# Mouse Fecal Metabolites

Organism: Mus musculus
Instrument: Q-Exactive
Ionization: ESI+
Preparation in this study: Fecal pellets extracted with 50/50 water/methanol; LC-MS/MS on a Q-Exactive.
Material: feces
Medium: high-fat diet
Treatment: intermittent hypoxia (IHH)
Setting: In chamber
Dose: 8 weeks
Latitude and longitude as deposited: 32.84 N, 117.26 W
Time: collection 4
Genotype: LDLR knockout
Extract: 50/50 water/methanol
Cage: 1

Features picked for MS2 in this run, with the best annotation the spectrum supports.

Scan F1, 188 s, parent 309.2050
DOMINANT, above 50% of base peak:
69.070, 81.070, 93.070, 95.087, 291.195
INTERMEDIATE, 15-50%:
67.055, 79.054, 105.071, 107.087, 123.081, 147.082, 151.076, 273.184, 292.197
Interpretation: Composition C18H29O4+; not identified further.
Peak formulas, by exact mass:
  67.055 = C5H7+
  69.070 = C5H9+
  79.054 = C6H7+
  81.070 = C6H9+
  93.070 = C7H9+
  95.087 = C7H11+
  123.081 = C8H11O+
  151.076 = C9H11O2+
  273.184 = C18H25O2+ (loss of 2 H2O)
  291.195 = C18H27O3+ (loss of H2O)

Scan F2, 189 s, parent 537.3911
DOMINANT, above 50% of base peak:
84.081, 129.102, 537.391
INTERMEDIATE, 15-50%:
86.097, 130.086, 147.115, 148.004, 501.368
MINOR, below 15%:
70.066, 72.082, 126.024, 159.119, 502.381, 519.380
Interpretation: C30H53N2O6+; most likely C30H52N2O6 as [M+H]+. No structure assigned.
Peak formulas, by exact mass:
  70.066 = C4H8N+
  72.082 = C4H10N+
  84.081 = C5H10N+
  86.097 = C5H12N+
  129.102 = C6H13N2O+
  130.086 = C6H12NO2+
  501.368 = C30H49N2O4+ (loss of 2 H2O)
  519.380 = C30H51N2O5+ (loss of H2O)
  537.391 = precursor
Structure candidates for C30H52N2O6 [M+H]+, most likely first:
  Lys-bMCA, CC(CCC(=O)NC(CCCCN)C(=O)O)C1CCC2C3C(O)C(O)C4CC(O)CCC4(C)C3CCC12C (in silico): 7%
  Lys-CA, CC(CCC(=O)NC(CCCCN)C(=O)O)C1CCC2C3C(O)CC4CC(O)CCC4(C)C3CC(O)C12C: 5%
  not listed: 88%

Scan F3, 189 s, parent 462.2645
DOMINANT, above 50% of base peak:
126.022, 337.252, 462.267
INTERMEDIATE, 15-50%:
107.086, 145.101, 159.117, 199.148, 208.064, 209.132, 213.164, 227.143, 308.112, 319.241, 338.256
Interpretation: Composition C26H40NO4S+; not identified further. Possibly formed in the source.
Peak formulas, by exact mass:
  107.086 = C8H11+
  126.022 = C2H8NO3S+
  145.101 = C11H13+
  159.117 = C12H15+
  199.148 = C15H19+
  208.064 = C7H14NO4S+
  209.132 = C16H17+
  213.164 = C16H21+
  227.143 = C16H19O+
  319.241 = C24H31+
  337.252 = C24H33O+
  462.267 = precursor
